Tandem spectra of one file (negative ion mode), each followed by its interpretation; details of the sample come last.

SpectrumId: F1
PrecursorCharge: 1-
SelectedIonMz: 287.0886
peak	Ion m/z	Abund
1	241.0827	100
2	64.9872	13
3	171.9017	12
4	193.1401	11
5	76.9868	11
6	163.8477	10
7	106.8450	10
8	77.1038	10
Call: The ion is C11H15N2O7-. Retention time: 275 s. CE 35.
Peaks: 64.9872 = HO4-; 241.0827 = C10H13N2O5- (loss of CH2O2)

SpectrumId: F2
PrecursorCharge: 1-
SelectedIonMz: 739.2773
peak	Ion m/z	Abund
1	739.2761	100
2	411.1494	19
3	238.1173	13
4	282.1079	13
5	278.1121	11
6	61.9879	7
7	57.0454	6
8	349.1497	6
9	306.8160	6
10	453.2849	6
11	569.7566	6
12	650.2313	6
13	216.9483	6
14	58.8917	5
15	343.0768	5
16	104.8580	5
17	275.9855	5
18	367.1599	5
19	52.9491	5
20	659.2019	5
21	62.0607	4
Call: The ion is C29H44N6NaO15-. This ion alone may not settle the call. Retention time: 312 s. CE 35.
Peaks: 57.0454 = C2H5N2-; 62.0607 = C2H8NO-; 238.1173 = C9H17N3NaO3-; 278.1121 = C11H17N3NaO4-; 650.2313 = C28H36N5O13- (loss of CH8NNaO2); 739.2761 = precursor

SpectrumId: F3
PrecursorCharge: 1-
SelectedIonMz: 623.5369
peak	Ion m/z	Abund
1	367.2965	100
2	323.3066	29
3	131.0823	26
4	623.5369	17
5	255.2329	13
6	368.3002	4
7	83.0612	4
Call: The ion is C37H71N2O5-. Retention time: 685 s. CE 35.
Peaks: 131.0823 = C5H11N2O2-; 255.2329 = C16H31O2-; 323.3066 = C20H39N2O-; 367.2965 = C21H39N2O3-; 623.5369 = precursor

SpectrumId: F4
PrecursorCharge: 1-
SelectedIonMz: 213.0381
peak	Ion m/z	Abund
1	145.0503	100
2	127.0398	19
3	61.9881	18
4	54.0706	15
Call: The ion is C7H10NaO6-. This ion alone may not settle the call. Retention time: 227 s. CE 35.
Peaks: 127.0398 = C6H7O3- (loss of CH3NaO3); 145.0503 = C6H9O4- (loss of CHNaO2)

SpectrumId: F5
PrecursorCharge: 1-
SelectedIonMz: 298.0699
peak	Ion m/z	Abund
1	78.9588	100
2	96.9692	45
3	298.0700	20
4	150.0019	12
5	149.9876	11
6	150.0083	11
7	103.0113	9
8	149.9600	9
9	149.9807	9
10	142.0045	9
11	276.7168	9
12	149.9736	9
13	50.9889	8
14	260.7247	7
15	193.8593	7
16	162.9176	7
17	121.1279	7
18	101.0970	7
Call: Likely formula C9H18NO8P ([M-H]-, ion C9H17NO8P-). Retention time: 222 s. CE 35.
Possible structures for C9H18NO8P [M-H]- (probability): Phosphopantothenic acid, CC(C)(COP(=O)(O)O)C(O)C(=O)NCCC(=O)O 0.43; O=C(O)C1CCCN1CC(O)C(O)COP(=O)(O)O 0.08; CC(C)(CO)C(O)C(=O)NCCC(=O)OP(=O)(O)O 0.07; CC(C)CC(NC(COP(=O)(O)O)C(=O)O)C(=O)O (in silico) 0.04; none of these 0.38
Peaks: 78.9588 = O3P-; 96.9692 = H2O4P-; 101.0970 = C6H13O-; 149.9600 = C2HNO5P-; 298.0700 = precursor

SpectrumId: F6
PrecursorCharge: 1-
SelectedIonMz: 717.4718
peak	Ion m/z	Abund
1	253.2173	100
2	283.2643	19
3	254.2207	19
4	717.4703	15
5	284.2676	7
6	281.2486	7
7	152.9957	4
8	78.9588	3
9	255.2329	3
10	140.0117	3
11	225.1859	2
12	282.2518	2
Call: The ion is C38H70O10P-. Retention time: 697 s. CE 35.
Peaks: 253.2173 = C16H29O2-; 281.2486 = C18H33O2-; 283.2643 = C18H35O2-; 717.4703 = precursor

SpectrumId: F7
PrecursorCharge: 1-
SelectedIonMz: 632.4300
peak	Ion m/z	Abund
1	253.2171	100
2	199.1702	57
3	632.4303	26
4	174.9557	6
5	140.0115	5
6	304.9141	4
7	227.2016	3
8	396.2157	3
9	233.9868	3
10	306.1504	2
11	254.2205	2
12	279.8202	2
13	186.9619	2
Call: Level 3: PE 12:0_16:1 | C33H64NO8P | [M-H]-. Chain lengths come from the fragments; sn-positions and double-bond positions are open. Retention time: 705 s. CE 35.
Peaks: 140.0115 = C2H7NO4P-; 199.1702 = C12H23O2-; 253.2171 = C16H29O2-; 632.4303 = precursor

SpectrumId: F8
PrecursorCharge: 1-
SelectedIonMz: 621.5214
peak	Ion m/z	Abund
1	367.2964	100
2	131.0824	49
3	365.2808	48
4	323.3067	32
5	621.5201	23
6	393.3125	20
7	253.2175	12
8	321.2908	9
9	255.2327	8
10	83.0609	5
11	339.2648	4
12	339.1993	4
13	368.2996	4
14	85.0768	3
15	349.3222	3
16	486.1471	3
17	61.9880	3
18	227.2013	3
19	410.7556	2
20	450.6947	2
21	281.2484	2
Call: Likely formula C37H70N2O5 ([M-H]-, ion C37H69N2O5-). Retention time: 700 s. CE 35.
Possible structures for C37H70N2O5 [M-H]- (probability): CCCCCCC=CCCCCCCCC(=O)OC(CCCCCCCC)CCCCCCC(=O)NC(CCCN)C(=O)O 0.44; CCCCCCC=CCCCCCCCC(=O)OC(CCCCCCCCCCCCC)CC(=O)NC(CCCN)C(=O)O (in silico) 0.06; none of these 0.50
Peaks: 83.0609 = C4H7N2-; 131.0824 = C5H11N2O2-; 253.2175 = C16H29O2-; 255.2327 = C16H31O2-; 321.2908 = C20H37N2O-; 323.3067 = C20H39N2O-; 339.2648 = C19H35N2O3-; 365.2808 = C21H37N2O3-; 367.2964 = C21H39N2O3-; 393.3125 = C23H41N2O3-; 621.5201 = precursor

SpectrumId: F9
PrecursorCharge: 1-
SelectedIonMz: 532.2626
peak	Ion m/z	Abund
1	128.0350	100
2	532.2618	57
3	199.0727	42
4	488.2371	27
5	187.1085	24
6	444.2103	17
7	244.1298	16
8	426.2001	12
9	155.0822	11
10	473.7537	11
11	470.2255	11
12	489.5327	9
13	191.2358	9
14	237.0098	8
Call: Likely formula C22H39N5O10 ([M-H]-, ion C22H38N5O10-). Retention time: 312 s. CE 35.
Peaks: 128.0350 = C5H6NO3-; 155.0822 = C7H11N2O2-; 187.1085 = C8H15N2O3-; 199.0727 = C8H11N2O4-; 244.1298 = C10H18N3O4-; 426.2001 = C20H30N2O8-•; 470.2255 = C20H32N5O8- (loss of C2H6O2); 532.2618 = precursor

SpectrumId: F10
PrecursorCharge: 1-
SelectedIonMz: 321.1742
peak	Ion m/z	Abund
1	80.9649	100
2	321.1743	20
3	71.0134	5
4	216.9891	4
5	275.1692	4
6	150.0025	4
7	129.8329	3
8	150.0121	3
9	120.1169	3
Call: The ion is C15H29O5S-. Retention time: 641 s. CE 35.
Peaks: 71.0134 = C3H3O2-; 80.9649 = HO3S-; 321.1743 = precursor

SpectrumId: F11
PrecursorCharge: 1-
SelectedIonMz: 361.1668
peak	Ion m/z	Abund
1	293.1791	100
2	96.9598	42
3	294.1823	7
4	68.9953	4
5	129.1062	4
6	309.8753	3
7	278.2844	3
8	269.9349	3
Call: Likely formula C14H30O4S ([M-H+HCOONa]-, ion C15H30NaO6S-). This ion alone may not settle the call. Retention time: 662 s. CE 35.
Peaks: 96.9598 = HO4S-; 293.1791 = C14H29O4S- (loss of CHNaO2)

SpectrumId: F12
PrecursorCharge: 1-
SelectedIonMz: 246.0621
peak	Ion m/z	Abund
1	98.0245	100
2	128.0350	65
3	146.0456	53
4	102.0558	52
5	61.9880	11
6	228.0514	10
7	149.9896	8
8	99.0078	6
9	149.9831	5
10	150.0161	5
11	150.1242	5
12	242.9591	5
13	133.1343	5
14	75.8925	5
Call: The ion is C9H12NO7-. Likely class: Carboxylic acids and derivatives. Retention time: 183 s. CE 35.
Peaks: 98.0245 = C4H4NO2-; 99.0078 = C4H3O3-; 102.0558 = C4H8NO2-; 128.0350 = C5H6NO3-; 146.0456 = C5H8NO4-; 228.0514 = C9H10NO6- (loss of H2O)

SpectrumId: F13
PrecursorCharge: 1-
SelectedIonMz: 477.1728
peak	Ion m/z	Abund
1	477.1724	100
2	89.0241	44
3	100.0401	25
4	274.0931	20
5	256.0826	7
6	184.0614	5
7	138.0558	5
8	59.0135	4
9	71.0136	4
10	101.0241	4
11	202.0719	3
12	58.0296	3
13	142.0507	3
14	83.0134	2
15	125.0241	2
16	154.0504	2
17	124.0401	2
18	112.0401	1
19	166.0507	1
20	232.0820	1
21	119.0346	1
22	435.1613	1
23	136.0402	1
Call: The ion is C19H29N2O12-. Retention time: 272 s. CE 35.
Peaks: 58.0296 = C2H4NO-; 59.0135 = C2H3O2-; 71.0136 = C3H3O2-; 83.0134 = C4H3O2-; 89.0241 = C3H5O3-; 100.0401 = C4H6NO2-; 101.0241 = C4H5O3-; 138.0558 = C7H8NO2-; 142.0507 = C6H8NO3-; 184.0614 = C8H10NO4-; 202.0719 = C8H12NO5-; 256.0826 = C11H14NO6-; 274.0931 = C11H16NO7-; 477.1724 = precursor

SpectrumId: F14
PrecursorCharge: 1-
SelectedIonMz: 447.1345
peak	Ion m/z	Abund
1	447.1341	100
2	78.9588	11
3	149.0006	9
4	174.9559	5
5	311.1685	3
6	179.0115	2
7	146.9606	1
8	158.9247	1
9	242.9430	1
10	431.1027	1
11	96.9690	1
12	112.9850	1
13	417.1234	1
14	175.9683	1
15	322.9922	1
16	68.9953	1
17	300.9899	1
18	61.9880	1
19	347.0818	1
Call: Formula only (level 4): ion C19H29O8P2-; adduct uncertain. Retention time: 576 s. CE 35.
Peaks: 78.9588 = O3P-; 96.9690 = H2O4P-; 149.0006 = C4H6O4P-; 174.9559 = CH5O6P2-; 179.0115 = C5H8O5P-; 347.0818 = C14H21O6P2-; 417.1234 = C18H27O7P2- (loss of CH2O); 431.1027 = C18H25O8P2- (loss of CH4); 447.1341 = precursor

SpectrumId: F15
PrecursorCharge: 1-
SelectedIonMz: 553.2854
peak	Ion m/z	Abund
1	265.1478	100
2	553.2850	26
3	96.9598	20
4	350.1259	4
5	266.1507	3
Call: The ion is C24H50NaO8S2-. This ion alone may not settle the call. Retention time: 620 s. CE 35.
Peaks: 96.9598 = HO4S-; 265.1478 = C12H25O4S-; 553.2850 = precursor

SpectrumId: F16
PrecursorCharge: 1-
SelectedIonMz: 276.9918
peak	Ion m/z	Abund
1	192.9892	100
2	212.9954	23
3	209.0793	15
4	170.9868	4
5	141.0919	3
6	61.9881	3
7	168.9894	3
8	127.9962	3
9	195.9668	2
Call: The ion is C6H4F6NaO4-. This ion alone may not settle the call. Retention time: 505 s. CE 35.
Peaks: 192.9892 = C5H2F4NaO2- (loss of CH2F2O2); 212.9954 = C5H3F5NaO2- (loss of CHFO2)

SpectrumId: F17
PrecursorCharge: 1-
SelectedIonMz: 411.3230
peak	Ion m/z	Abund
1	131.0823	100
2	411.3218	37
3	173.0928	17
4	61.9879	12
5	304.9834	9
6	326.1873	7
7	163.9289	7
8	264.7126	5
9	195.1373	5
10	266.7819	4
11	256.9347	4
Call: The ion is C23H43N2O4-. Likely class: Carboxylic acids and derivatives. Retention time: 602 s. CE 35.
Peaks: 131.0823 = C5H11N2O2-; 173.0928 = C7H13N2O3-; 411.3218 = precursor

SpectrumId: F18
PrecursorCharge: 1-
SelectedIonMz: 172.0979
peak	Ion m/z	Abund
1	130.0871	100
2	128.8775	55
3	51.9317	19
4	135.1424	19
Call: Likely formula C8H15NO3 ([M-H]-, ion C8H14NO3-). Retention time: 436 s. CE 35.
Possible structures for C8H15NO3 [M-H]- (probability): 6-Acetamidohexanoic acid, CC(=O)NCCCCCC(=O)O 0.34; N-acetyl-l-leucine, CC(=O)NC(CC(C)C)C(=O)O 0.07; N-Acetyl-allo-isoleucine, CCC(C)C(NC(C)=O)C(=O)O 0.05; none of these 0.54
Peaks: 130.0871 = C6H12NO2- (loss of C2H2O)

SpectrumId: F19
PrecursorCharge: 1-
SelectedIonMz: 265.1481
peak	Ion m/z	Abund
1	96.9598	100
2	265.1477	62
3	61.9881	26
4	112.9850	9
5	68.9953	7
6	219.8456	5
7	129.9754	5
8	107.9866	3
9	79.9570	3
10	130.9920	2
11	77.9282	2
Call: The ion is C12H25O4S-. Retention time: 699 s. CE 35.
Peaks: 96.9598 = HO4S-; 265.1477 = precursor

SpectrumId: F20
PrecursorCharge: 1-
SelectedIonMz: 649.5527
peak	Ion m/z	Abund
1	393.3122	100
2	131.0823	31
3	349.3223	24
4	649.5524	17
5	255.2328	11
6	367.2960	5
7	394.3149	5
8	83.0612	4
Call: The ion is C39H73N2O5-. Retention time: 621 s. CE 35.
Peaks: 131.0823 = C5H11N2O2-; 255.2328 = C16H31O2-; 349.3223 = C22H41N2O-; 367.2960 = C21H39N2O3-; 393.3122 = C23H41N2O3-; 649.5524 = precursor

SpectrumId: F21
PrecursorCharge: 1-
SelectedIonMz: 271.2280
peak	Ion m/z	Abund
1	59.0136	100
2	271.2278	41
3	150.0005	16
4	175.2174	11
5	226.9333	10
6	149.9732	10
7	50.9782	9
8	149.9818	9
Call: The ion is C16H31O3-. Retention time: 666 s. CE 35.
Peaks: 59.0136 = C2H3O2-; 271.2278 = precursor

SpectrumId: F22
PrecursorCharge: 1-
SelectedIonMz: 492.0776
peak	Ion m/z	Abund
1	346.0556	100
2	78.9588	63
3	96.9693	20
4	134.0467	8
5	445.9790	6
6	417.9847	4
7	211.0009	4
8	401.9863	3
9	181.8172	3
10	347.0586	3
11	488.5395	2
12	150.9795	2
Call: Likely formula C15H20N5O12P ([M-H]-, ion C15H19N5O12P-). Likely class: Purine nucleotides. Retention time: 70 s. CE 35.
Possible structures (probability): Nc1ncnc2c1ncn2C1OC(COP(=O)(O)OC(=O)C(O)C(O)C(O)C=O)C(O)C1O as [M-H]- (in silico) 0.16; Nc1ncnc2c1ncn2C1OC(COP(=O)(O)OC2OC(C(=O)O)C(O)C2O)C(O)C1O as [M-H]- (in silico) 0.05; Adenylosuccinate, Nc1ncnc2c1ncn2C1OC(COP(=O)(O)OC(=O)CCC(=O)O)C(O)C1O as [M+HCOO]- 0.04; none of these 0.75
Peaks: 78.9588 = O3P-; 96.9693 = H2O4P-; 134.0467 = C5H4N5-; 346.0556 = C10H13N5O7P-

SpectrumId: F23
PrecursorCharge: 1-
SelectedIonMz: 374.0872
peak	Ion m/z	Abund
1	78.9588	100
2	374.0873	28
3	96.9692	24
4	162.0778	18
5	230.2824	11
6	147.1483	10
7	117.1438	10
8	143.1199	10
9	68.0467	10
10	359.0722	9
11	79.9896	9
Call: Likely formula C12H18N5O7P ([M-H]-, ion C12H17N5O7P-). Retention time: 250 s. CE 35.
Possible structures for C12H18N5O7P [M-H]- (probability): CCNc1ncnc2c1ncn2C1OC(COP(=O)(O)O)C(O)C1O (in silico) 0.14; CN(C)c1ncnc2c1ncn2C1OC(CO)C(OP(=O)(O)O)C1O 0.08; N(6),N(6)-dimethyl-AMP, CN(C)c1ncnc2c1ncn2C1OC(COP(=O)(O)O)C(O)C1O 0.07; none of these 0.71
Peaks: 78.9588 = O3P-; 96.9692 = H2O4P-; 374.0873 = precursor

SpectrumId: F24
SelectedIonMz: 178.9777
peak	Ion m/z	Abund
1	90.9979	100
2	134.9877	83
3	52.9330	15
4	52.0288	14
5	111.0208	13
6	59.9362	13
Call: Unassigned. Retention time: 94 s. CE 35.

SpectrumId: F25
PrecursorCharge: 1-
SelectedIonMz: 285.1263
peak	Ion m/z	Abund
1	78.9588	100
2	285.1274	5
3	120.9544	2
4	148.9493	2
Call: Likely formula C14H23O4P ([M-H]-, ion C14H22O4P-). Likely class: Organic phosphoric acids and derivatives. Retention time: 580 s. CE 35.
Possible structures for C14H23O4P [M-H]- (probability): (4-octylphenyl) dihydrogen phosphate, CCCCCCCCc1ccc(OP(=O)(O)O)cc1 0.12; (2,4-ditert-butylphenyl) dihydrogen phosphate, CC(C)(C)c1ccc(OP(=O)(O)O)c(C(C)(C)C)c1 0.06; none of these 0.82
Peaks: 78.9588 = O3P-; 285.1274 = precursor

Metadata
Source: Vibrio cholerae
Acquired on: Thermo Fusion Orbitrap
Material: bacterial cells
Genotype: wild type
Method: rp neg
Strain: N16961 background
This injection: sample source: Bacterial origin
Dataset: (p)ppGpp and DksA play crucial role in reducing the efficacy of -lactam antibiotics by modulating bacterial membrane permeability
